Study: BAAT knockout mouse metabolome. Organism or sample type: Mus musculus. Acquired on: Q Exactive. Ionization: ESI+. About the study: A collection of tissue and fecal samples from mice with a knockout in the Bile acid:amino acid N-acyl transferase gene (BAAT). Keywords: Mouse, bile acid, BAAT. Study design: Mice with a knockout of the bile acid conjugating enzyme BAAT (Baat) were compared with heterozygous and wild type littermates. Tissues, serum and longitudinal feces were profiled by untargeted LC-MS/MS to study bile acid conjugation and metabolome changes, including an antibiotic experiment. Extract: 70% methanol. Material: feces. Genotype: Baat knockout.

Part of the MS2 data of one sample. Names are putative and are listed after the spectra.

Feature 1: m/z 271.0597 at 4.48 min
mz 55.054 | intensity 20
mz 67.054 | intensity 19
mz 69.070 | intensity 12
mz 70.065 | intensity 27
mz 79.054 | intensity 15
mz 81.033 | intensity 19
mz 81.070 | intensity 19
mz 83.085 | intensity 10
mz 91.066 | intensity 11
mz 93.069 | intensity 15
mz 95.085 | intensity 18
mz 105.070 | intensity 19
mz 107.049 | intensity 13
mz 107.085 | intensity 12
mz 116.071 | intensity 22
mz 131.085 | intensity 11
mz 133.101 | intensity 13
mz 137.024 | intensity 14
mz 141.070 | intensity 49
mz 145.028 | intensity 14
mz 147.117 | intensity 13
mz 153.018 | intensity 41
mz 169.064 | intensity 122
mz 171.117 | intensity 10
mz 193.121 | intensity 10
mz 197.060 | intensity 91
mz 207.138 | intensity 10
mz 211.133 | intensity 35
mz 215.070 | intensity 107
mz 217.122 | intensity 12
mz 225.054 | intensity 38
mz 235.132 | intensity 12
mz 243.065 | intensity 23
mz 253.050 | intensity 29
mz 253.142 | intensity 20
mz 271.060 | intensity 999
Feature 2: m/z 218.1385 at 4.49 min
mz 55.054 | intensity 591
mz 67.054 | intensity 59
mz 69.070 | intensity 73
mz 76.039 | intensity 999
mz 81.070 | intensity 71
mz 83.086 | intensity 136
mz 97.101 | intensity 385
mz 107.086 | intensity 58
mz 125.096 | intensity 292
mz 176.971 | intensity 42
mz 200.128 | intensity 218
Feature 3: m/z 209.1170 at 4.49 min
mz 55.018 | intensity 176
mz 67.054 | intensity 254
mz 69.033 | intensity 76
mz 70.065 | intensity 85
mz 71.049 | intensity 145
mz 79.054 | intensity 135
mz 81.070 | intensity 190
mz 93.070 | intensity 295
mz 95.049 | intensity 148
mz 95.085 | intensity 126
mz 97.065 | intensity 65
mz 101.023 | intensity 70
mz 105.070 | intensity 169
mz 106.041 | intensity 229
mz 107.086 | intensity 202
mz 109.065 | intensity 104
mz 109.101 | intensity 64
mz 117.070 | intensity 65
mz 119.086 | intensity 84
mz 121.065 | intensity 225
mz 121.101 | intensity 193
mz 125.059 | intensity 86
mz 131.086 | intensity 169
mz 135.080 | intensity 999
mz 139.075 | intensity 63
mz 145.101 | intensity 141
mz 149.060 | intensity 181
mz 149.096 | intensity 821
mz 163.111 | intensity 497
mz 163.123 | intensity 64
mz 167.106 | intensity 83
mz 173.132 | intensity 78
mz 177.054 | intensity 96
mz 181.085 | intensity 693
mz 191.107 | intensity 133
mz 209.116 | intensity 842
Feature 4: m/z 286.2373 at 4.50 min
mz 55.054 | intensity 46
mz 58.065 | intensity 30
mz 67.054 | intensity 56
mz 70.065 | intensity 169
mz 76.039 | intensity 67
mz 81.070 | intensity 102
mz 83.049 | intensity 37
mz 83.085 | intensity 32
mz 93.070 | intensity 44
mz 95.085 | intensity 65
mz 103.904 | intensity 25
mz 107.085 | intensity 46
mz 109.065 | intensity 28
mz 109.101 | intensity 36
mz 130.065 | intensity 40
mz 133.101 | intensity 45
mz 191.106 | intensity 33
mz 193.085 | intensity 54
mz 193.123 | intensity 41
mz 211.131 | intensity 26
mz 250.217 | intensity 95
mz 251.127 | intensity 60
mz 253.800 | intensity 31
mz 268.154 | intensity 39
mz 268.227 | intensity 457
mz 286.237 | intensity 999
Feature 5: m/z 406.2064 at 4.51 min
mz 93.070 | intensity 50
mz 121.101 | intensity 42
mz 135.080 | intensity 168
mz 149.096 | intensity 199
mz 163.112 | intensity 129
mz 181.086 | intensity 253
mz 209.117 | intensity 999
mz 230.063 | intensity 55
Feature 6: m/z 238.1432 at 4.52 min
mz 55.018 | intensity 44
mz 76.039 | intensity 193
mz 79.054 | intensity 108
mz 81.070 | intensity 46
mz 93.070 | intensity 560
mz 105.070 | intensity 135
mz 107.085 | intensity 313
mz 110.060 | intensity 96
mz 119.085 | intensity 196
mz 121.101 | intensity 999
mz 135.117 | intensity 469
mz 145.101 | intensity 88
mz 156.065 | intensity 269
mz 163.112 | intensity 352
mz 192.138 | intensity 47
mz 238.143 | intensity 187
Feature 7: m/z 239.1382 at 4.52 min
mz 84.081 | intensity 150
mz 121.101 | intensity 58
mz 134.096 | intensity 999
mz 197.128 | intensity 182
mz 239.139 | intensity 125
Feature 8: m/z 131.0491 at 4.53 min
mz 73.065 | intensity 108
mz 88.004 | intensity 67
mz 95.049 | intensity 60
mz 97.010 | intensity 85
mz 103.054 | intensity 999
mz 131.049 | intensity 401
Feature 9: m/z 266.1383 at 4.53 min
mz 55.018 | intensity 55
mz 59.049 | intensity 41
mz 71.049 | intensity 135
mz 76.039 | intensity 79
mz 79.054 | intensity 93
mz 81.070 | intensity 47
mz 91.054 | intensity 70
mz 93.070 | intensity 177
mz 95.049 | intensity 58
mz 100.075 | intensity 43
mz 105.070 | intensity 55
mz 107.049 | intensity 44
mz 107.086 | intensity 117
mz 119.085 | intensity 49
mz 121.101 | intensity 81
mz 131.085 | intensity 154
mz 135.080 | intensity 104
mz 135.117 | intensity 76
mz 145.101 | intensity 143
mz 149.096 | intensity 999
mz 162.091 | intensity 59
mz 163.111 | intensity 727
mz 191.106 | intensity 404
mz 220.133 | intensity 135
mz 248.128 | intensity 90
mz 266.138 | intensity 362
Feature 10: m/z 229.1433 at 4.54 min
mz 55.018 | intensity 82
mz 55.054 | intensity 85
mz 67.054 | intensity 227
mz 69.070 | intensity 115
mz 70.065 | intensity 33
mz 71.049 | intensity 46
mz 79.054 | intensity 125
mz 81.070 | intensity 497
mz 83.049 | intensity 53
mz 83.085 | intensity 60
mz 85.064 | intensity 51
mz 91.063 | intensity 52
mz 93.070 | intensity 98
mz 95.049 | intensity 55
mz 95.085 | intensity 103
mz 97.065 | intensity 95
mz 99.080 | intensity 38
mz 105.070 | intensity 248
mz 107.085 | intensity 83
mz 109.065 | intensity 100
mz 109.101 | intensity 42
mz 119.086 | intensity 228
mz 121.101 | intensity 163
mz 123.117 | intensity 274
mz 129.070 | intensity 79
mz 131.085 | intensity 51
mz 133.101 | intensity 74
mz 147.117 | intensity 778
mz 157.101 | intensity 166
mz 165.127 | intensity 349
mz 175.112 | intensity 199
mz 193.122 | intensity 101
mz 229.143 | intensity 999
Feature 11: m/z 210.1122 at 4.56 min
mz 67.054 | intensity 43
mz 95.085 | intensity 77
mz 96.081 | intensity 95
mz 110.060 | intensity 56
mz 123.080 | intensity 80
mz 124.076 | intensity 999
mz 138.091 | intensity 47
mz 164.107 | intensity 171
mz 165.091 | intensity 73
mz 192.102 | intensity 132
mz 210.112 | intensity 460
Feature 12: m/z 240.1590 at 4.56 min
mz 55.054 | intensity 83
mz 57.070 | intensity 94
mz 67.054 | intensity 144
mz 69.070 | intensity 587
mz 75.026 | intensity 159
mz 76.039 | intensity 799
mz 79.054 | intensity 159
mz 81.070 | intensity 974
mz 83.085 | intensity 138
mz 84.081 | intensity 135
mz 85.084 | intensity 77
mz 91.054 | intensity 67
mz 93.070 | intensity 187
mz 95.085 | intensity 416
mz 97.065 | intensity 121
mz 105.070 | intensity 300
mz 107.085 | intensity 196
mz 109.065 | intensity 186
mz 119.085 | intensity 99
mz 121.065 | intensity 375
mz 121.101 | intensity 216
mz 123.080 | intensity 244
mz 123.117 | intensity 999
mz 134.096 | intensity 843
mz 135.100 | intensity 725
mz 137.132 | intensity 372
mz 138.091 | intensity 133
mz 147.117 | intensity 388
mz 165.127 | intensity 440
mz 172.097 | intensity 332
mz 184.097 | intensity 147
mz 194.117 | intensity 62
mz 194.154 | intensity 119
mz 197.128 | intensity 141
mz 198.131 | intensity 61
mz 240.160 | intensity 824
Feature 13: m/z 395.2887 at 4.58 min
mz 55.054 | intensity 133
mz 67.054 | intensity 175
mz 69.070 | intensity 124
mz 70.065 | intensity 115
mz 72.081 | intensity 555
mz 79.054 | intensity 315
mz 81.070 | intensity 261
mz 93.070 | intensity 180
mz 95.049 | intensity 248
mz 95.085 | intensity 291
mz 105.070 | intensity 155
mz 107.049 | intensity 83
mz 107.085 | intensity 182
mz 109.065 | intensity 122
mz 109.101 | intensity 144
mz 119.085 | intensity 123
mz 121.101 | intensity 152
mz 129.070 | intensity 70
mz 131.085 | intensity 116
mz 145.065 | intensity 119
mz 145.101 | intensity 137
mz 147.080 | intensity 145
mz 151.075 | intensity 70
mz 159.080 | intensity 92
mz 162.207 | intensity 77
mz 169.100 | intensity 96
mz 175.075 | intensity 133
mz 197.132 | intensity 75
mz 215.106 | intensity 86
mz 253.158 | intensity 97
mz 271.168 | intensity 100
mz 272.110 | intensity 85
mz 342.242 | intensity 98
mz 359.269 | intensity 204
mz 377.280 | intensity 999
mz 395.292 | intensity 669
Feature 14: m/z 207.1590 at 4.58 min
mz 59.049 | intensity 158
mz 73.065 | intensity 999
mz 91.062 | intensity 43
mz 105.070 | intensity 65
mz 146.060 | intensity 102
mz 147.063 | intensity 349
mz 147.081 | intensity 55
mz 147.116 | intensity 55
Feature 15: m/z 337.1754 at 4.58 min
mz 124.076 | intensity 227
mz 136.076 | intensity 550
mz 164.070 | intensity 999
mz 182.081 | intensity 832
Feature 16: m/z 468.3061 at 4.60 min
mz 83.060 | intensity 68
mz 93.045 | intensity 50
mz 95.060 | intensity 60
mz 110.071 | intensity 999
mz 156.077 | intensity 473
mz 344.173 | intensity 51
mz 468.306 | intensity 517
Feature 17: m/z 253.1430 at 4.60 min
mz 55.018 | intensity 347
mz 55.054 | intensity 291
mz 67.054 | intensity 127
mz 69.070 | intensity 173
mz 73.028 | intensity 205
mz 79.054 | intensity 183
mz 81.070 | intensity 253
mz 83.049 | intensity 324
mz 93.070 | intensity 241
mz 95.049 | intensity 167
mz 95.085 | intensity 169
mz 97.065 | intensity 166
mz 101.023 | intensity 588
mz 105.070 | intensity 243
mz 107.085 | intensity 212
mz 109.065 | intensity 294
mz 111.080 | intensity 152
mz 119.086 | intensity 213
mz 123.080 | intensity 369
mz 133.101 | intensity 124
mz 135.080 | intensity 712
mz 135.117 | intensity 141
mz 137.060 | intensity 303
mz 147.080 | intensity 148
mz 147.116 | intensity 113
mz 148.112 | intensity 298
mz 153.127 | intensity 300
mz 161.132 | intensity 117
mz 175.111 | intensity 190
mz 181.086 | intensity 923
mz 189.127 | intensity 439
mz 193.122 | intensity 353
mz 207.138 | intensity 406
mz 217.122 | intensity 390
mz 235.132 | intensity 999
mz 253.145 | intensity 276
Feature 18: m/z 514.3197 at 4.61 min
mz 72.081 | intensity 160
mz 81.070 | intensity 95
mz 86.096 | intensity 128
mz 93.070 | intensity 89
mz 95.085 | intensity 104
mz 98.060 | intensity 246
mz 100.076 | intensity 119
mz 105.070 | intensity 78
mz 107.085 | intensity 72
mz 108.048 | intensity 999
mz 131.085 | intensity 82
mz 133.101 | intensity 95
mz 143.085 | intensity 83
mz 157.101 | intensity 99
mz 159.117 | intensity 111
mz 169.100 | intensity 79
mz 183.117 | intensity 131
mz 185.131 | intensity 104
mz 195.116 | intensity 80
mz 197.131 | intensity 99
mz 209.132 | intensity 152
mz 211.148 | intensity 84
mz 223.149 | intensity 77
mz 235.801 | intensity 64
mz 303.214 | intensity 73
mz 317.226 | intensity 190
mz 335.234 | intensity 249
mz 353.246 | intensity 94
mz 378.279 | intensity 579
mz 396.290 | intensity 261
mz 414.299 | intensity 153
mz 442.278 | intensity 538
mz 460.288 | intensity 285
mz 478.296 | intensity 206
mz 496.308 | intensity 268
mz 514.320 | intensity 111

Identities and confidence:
1 (271.0597): Formula only (level 4): ion C15H11O5+; adduct uncertain.
Annotated peaks: 81.033 = C5H5O+ (C10H6O4 lost); 107.049 = C7H7O+ (C8H4O4 lost); 137.024 = C7H5O3+ (C8H6O2 lost); 141.070 = C11H9+ (C4H2O5 lost); 145.028 = C9H5O2+ (C6H6O3 lost); 153.018 = C7H5O4+ (C8H6O lost); 169.064 = C12H9O+ (C3H2O4 lost); 197.060 = C13H9O2+ (C2H2O3 lost); 215.070 = C13H11O3+ (C2O2 lost); 225.054 = C14H9O3+ (CH2O2 lost); 243.065 = C14H11O4+ (CO lost); 253.050 = C15H9O4+ (H2O lost); 271.060 = C15H11O5+ precursor
2 (218.1385): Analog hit: 3-hydroxynonanoyl glycine | CCCCCCC(O)CC(=O)NCC(=O)O | [M+H]+ | delta -14.0157 | -CH2. That gives C10H19NO4 ([M+H]+). Likely change: one CH2 fewer (demethylated form or lower homolog). The link is tentative.
Annotated peaks: 55.054 = C4H7+ (C6H13NO4 lost); 67.054 = C5H7+ (C5H13NO4 lost); 69.070 = C5H9+ (C5H11NO4 lost); 76.039 = C2H6NO2+ (C8H14O2 lost); 81.070 = C6H9+ (C4H11NO4 lost); 83.086 = C6H11+ (C4H9NO4 lost); 97.101 = C7H13+ (C3H7NO4 lost); 107.086 = C8H11+ (C2H9NO4 lost); 125.096 = C8H13O+ (C2H7NO3 lost); 200.128 = C10H18NO3+ (H2O lost)
3 (209.1170): Ion formula C12H17O3+; adduct and structure open.
Annotated peaks: 55.018 = C3H3O+ (C9H14O2 lost); 67.054 = C5H7+ (C7H10O3 lost); 69.033 = C4H5O+ (C8H12O2 lost); 71.049 = C4H7O+ (C8H10O2 lost); 79.054 = C6H7+ (C6H10O3 lost); 81.070 = C6H9+ (C6H8O3 lost); 93.070 = C7H9+ (C5H8O3 lost); 95.049 = C6H7O+ (C6H10O2 lost); 95.085 = C7H11+ (C5H6O3 lost); 97.065 = C6H9O+ (C6H8O2 lost); 101.023 = C4H5O3+ (C8H12 lost); 105.070 = C8H9+ (C4H8O3 lost); 106.041 = C7H6O+•; 107.086 = C8H11+ (C4H6O3 lost); 109.065 = C7H9O+ (C5H8O2 lost); 109.101 = C8H13+ (C4H4O3 lost); 117.070 = C9H9+ (C3H8O3 lost); 119.086 = C9H11+ (C3H6O3 lost); 121.065 = C8H9O+ (C4H8O2 lost); 121.101 = C9H13+ (C3H4O3 lost); 125.059 = C7H9O2+ (C5H8O lost); 131.086 = C10H11+ (C2H6O3 lost); 135.080 = C9H11O+ (C3H6O2 lost); 139.075 = C8H11O2+ (C4H6O lost); 145.101 = C11H13+ (CH2O2 + H2O lost); 149.060 = C9H9O2+ (C3H8O lost); 149.096 = C10H13O+ (C2H4O2 lost); 163.111 = C11H15O+ (CH2O2 lost); 167.106 = C10H15O2+ (C2H2O lost); 181.085 = C10H13O3+ (C2H4 lost); 191.107 = C12H15O2+ (H2O lost); 209.116 = C12H17O3+ precursor
4 (286.2373): Ion C16H32NO3+, likely [M+H]+ of C16H31NO3; structure open.
Annotated peaks: 55.054 = C4H7+; 58.065 = C3H8N+; 67.054 = C5H7+; 70.065 = C4H8N+; 76.039 = C2H6NO2+; 81.070 = C6H9+; 83.049 = C5H7O+; 83.085 = C6H11+; 93.070 = C7H9+ (C9H23NO3 lost); 95.085 = C7H11+ (C9H21NO3 lost); 107.085 = C8H11+ (C8H21NO3 lost); 109.065 = C7H9O+ (C9H23NO2 lost); 109.101 = C8H13+ (C8H19NO3 lost); 133.101 = C10H13+ (C6H19NO3 lost); 250.217 = C16H28NO+ (2 H2O lost); 268.227 = C16H30NO2+ (H2O lost); 286.237 = C16H32NO3+ precursor
Possible structures for C16H31NO3 [M+H]+ (probability): CC1NC(CCCCCCCCCC(=O)O)CCC1O (in silico): 19%; not listed: 81%
5 (406.2064): Ion C18H32NO9+, likely [M+NH4]+ of C18H28O9; structure open. Likely class: Fatty Acyls.
Annotated peaks: 93.070 = C7H9+; 121.101 = C9H13+; 135.080 = C9H11O+; 149.096 = C10H13O+; 163.112 = C11H15O+; 181.086 = C10H13O3+; 209.117 = C12H17O3+ (C6H15NO6 lost)
Possible structures for C18H28O9 [M+NH4]+ (probability): CC=CC(CC1C(=O)CCC1CC(=O)O)OC1OC(CO)C(O)C(O)C1O: 8%; 12:4+3O fatty acyl hexoside, O=C(O)CC1CCC(=O)C1CC=CCCOC1OC(CO)C(O)C(O)C1O: 3%; not listed: 89%
6 (238.1432): Ion formula C13H20NO3+; adduct and structure open. Likely class: Carboxylic acids and derivatives.
Annotated peaks: 55.018 = C3H3O+ (C10H17NO2 lost); 76.039 = C2H6NO2+ (C11H14O lost); 79.054 = C6H7+ (C7H13NO3 lost); 81.070 = C6H9+ (C7H11NO3 lost); 93.070 = C7H9+ (C6H11NO3 lost); 105.070 = C8H9+ (C5H11NO3 lost); 107.085 = C8H11+ (C5H9NO3 lost); 110.060 = C6H8NO+ (C7H12O2 lost); 119.085 = C9H11+ (C4H9NO3 lost); 121.101 = C9H13+ (C4H7NO3 lost); 135.117 = C10H15+ (C3H5NO3 lost); 145.101 = C11H13+ (C2H7NO3 lost); 156.065 = C7H10NO3+ (C6H10 lost); 163.112 = C11H15O+ (C2H5NO2 lost); 192.138 = C12H18NO+ (CH2O2 lost); 238.143 = C13H20NO3+ precursor
7 (239.1382): Ion C12H19N2O3+, likely [M+H]+ of C12H18N2O3; structure open. Likely class: Carboxylic acids and derivatives.
Annotated peaks: 84.081 = C5H10N+ (C7H9NO3 lost); 121.101 = C9H13+ (C3H6N2O3 lost); 134.096 = C9H12N+ (C3H7NO3 lost); 197.128 = C10H17N2O2+ (C2H2O lost); 239.139 = C12H19N2O3+ precursor
Possible structures for C12H18N2O3 [M+H]+ (probability): CC(=O)NC(CCCCn1cccc1)C(=O)O (in silico): 20%; not listed: 80%
8 (131.0491): Ion formula C9H7O+; adduct and structure open. May be an in-source fragment.
Annotated peaks: 103.054 = C8H7+ (CO lost); 131.049 = C9H7O+ precursor
9 (266.1383): Ion formula C14H20NO4+; adduct and structure open. Likely class: Carboxylic acids and derivatives.
Annotated peaks: 55.018 = C3H3O+; 59.049 = C3H7O+; 71.049 = C4H7O+ (C10H13NO3 lost); 76.039 = C2H6NO2+ (C12H14O2 lost); 79.054 = C6H7+ (C8H13NO4 lost); 81.070 = C6H9+ (C8H11NO4 lost); 91.054 = C7H7+ (C7H13NO4 lost); 93.070 = C7H9+ (C7H11NO4 lost); 95.049 = C6H7O+ (C8H13NO3 lost); 100.075 = C5H10NO+ (C9H10O3 lost); 105.070 = C8H9+ (C6H11NO4 lost); 107.049 = C7H7O+ (C7H13NO3 lost); 107.086 = C8H11+ (C6H9NO4 lost); 119.085 = C9H11+ (C5H9NO4 lost); 121.101 = C9H13+ (C5H7NO4 lost); 131.085 = C10H11+ (C4H9NO4 lost); 135.080 = C9H11O+ (C5H9NO3 lost); 135.117 = C10H15+ (C4H5NO4 lost); 145.101 = C11H13+ (C3H7NO4 lost); 149.096 = C10H13O+ (C4H7NO3 lost); 162.091 = C10H12NO+ (C4H8O3 lost); 163.111 = C11H15O+ (C3H5NO3 lost); 191.106 = C12H15O2+ (C2H5NO2 lost); 220.133 = C13H18NO2+ (CH2O2 lost); 248.128 = C14H18NO3+ (H2O lost); 266.138 = C14H20NO4+ precursor
10 (229.1433): C12H20O4, seen as [M+H]+: FA 12:2;O2. Class: fatty acid.
Annotated peaks: 55.018 = C3H3O+ (C9H18O3 lost); 55.054 = C4H7+ (C8H14O4 lost); 67.054 = C5H7+ (C7H14O4 lost); 69.070 = C5H9+ (C7H12O4 lost); 71.049 = C4H7O+ (C8H14O3 lost); 79.054 = C6H7+ (C6H14O4 lost); 81.070 = C6H9+ (C6H12O4 lost); 83.049 = C5H7O+ (C7H14O3 lost); 83.085 = C6H11+ (C6H10O4 lost); 85.064 = C5H9O+ (C7H12O3 lost); 93.070 = C7H9+ (C5H12O4 lost); 95.049 = C6H7O+ (C6H14O3 lost); 95.085 = C7H11+ (C5H10O4 lost); 97.065 = C6H9O+ (C6H12O3 lost); 99.080 = C6H11O+ (C6H10O3 lost); 105.070 = C8H9+ (C4H12O4 lost); 107.085 = C8H11+ (C4H10O4 lost); 109.065 = C7H9O+ (C5H12O3 lost); 109.101 = C8H13+ (C4H8O4 lost); 119.086 = C9H11+ (C3H10O4 lost); 121.101 = C9H13+ (C3H8O4 lost); 123.117 = C9H15+ (C3H6O4 lost); 129.070 = C10H9+ (C2H12O4 lost); 133.101 = C10H13+ (C2H8O4 lost); 147.117 = C11H15+ (CH6O4 lost); 157.101 = C12H13+ (H8O4 lost); 165.127 = C11H17O+ (CH2O2 + H2O lost); 175.112 = C12H15O+ (3 H2O lost); 193.122 = C12H17O2+ (2 H2O lost); 229.143 = C12H21O4+ precursor
11 (210.1122): Ion C11H16NO3+, likely [M+H]+ of C11H15NO3; structure open.
Annotated peaks: 67.054 = C5H7+ (C6H9NO3 lost); 95.085 = C7H11+ (C4H5NO3 lost); 96.081 = C6H10N+ (C5H6O3 lost); 110.060 = C6H8NO+ (C5H8O2 lost); 123.080 = C8H11O+ (C3H5NO2 lost); 124.076 = C7H10NO+ (C4H6O2 lost); 138.091 = C8H12NO+ (C3H4O2 lost); 164.107 = C10H14NO+ (CH2O2 lost); 165.091 = C10H13O2+ (CH3NO lost); 192.102 = C11H14NO2+ (H2O lost); 210.112 = C11H16NO3+ precursor
12 (240.1590): Ion C13H22NO3+, likely [M+H]+ of C13H21NO3; structure open. Likely class: Carboxylic acids and derivatives.
Annotated peaks: 55.054 = C4H7+ (C9H15NO3 lost); 57.070 = C4H9+ (C9H13NO3 lost); 67.054 = C5H7+ (C8H15NO3 lost); 69.070 = C5H9+ (C8H13NO3 lost); 76.039 = C2H6NO2+ (C11H16O lost); 79.054 = C6H7+ (C7H15NO3 lost); 81.070 = C6H9+ (C7H13NO3 lost); 83.085 = C6H11+ (C7H11NO3 lost); 84.081 = C5H10N+ (C8H12O3 lost); 91.054 = C7H7+ (C6H15NO3 lost); 93.070 = C7H9+ (C6H13NO3 lost); 95.085 = C7H11+ (C6H11NO3 lost); 97.065 = C6H9O+ (C7H13NO2 lost); 105.070 = C8H9+ (C5H13NO3 lost); 107.085 = C8H11+ (C5H11NO3 lost); 109.065 = C7H9O+ (C6H13NO2 lost); 119.085 = C9H11+ (C4H11NO3 lost); 121.065 = C8H9O+ (C5H13NO2 lost); 121.101 = C9H13+ (C4H9NO3 lost); 123.080 = C8H11O+ (C5H11NO2 lost); 123.117 = C9H15+ (C4H7NO3 lost); 134.096 = C9H12N+ (C4H10O3 lost); 137.132 = C10H17+ (C3H5NO3 lost); 138.091 = C8H12NO+ (C5H10O2 lost); 147.117 = C11H15+ (C2H7NO3 lost); 165.127 = C11H17O+ (C2H5NO2 lost); 172.097 = C8H14NO3+ (C5H8 lost); 184.097 = C9H14NO3+ (C4H8 lost); 194.117 = C11H16NO2+ (C2H6O lost); 194.154 = C12H20NO+ (CH2O2 lost); 240.160 = C13H22NO3+ precursor
Possible structures for C13H21NO3 [M+H]+ (probability): CC(C)=CCCC(C)=CCC(=O)NCC(=O)O (in silico): 14%; not listed: 86%
13 (395.2887): Unknown.
14 (207.1590): Ion C10H23O4+, likely [M+H]+ of C10H22O4; structure open. Likely class: Organooxygen compounds.
Annotated peaks: 59.049 = C3H7O+ (C7H16O3 lost); 73.065 = C4H9O+ (C6H14O3 lost); 105.070 = C8H9+ (C2H14O4 lost)
Possible structures for C10H22O4 [M+H]+ (probability): COCC(C)OCC(C)OCC(C)O: 41%; 2-[2-(2-methoxypropoxy)propoxy]propan-1-ol, COC(C)COC(C)COC(C)CO: 8%; 3-[3-(3-methoxypropoxy)propoxy]propan-1-ol, COCCCOCCCOCCCO: 5%; not listed: 46%
15 (337.1754): Ion formula C17H25N2O5+; adduct and structure open. Another ion of the same compound would help confirm this.
Annotated peaks: 124.076 = C7H10NO+; 136.076 = C8H10NO+; 164.070 = C9H10NO2+ (C8H15NO3 lost); 182.081 = C9H12NO3+ (C8H13NO2 lost)
16 (468.3061): Ion C24H42N3O6+, likely [M+H]+ of C24H41N3O6; structure open. Likely class: Carboxylic acids and derivatives.
Annotated peaks: 83.060 = C4H7N2+; 93.045 = C5H5N2+; 95.060 = C5H7N2+; 110.071 = C5H8N3+; 156.077 = C6H10N3O2+; 468.306 = C24H42N3O6+ precursor
17 (253.1430): Ion formula C14H21O4+; adduct and structure open.
Annotated peaks: 55.018 = C3H3O+ (C11H18O3 lost); 55.054 = C4H7+ (C10H14O4 lost); 67.054 = C5H7+ (C9H14O4 lost); 69.070 = C5H9+ (C9H12O4 lost); 73.028 = C3H5O2+ (C11H16O2 lost); 79.054 = C6H7+ (C8H14O4 lost); 81.070 = C6H9+ (C8H12O4 lost); 83.049 = C5H7O+ (C9H14O3 lost); 93.070 = C7H9+ (C7H12O4 lost); 95.049 = C6H7O+ (C8H14O3 lost); 95.085 = C7H11+ (C7H10O4 lost); 97.065 = C6H9O+ (C8H12O3 lost); 101.023 = C4H5O3+ (C10H16O lost); 105.070 = C8H9+ (C6H12O4 lost); 107.085 = C8H11+ (C6H10O4 lost); 109.065 = C7H9O+ (C7H12O3 lost); 111.080 = C7H11O+ (C7H10O3 lost); 119.086 = C9H11+ (C5H10O4 lost); 123.080 = C8H11O+ (C6H10O3 lost); 133.101 = C10H13+ (C4H8O4 lost); 135.080 = C9H11O+ (C5H10O3 lost); 135.117 = C10H15+ (C4H6O4 lost); 137.060 = C8H9O2+ (C6H12O2 lost); 147.080 = C10H11O+ (C4H10O3 lost); 147.116 = C11H15+ (C3H6O4 lost); 153.127 = C10H17O+ (C4H4O3 lost); 161.132 = C12H17+ (C2H4O4 lost); 175.111 = C12H15O+ (C2H6O3 lost); 181.086 = C10H13O3+ (C4H8O lost); 189.127 = C13H17O+ (CH2O2 + H2O lost); 193.122 = C12H17O2+ (C2H4O2 lost); 207.138 = C13H19O2+ (CH2O2 lost); 217.122 = C14H17O2+ (2 H2O lost); 235.132 = C14H19O3+ (H2O lost); 253.145 = C14H21O4+ precursor
18 (514.3197): Ion C27H48NO6S+, likely [M+H]+ of C27H47NO6S; structure open. Likely class: Steroids and steroid derivatives.
Annotated peaks: 72.081 = C4H10N+; 81.070 = C6H9+; 86.096 = C5H12N+; 93.070 = C7H9+; 95.085 = C7H11+; 98.060 = C5H8NO+; 100.076 = C5H10NO+; 105.070 = C8H9+; 107.085 = C8H11+; 108.048 = C3H10NOS+; 131.085 = C10H11+; 133.101 = C10H13+; 143.085 = C11H11+; 157.101 = C12H13+; 159.117 = C12H15+; 183.117 = C14H15+; 185.131 = C14H17+; 195.116 = C15H15+; 197.131 = C15H17+; 209.132 = C16H17+; 211.148 = C16H19+; 303.214 = C20H31S+; 317.226 = C24H29+ (C3H19NO6S lost); 353.246 = C24H33O2+ (C3H15NO4S lost); 378.279 = C26H36NO+ (CH12O5S lost); 396.290 = C26H38NO2+ (CH10O4S lost); 414.299 = C26H40NO3+ (CH8O3S lost); 442.278 = C27H40NO2S+ (H8O4 lost); 460.288 = C27H42NO3S+ (3 H2O lost); 496.308 = C27H46NO5S+ (H2O lost); 514.320 = C27H48NO6S+ precursor
Possible structures for C27H47NO6S [M+H]+ (probability): CC(CCC(=O)NCCS(C)=O)C1CCC2C3C(O)C(O)C4CC(O)CCC4(C)C3CC(O)C12C (in silico): 12%; not listed: 88%
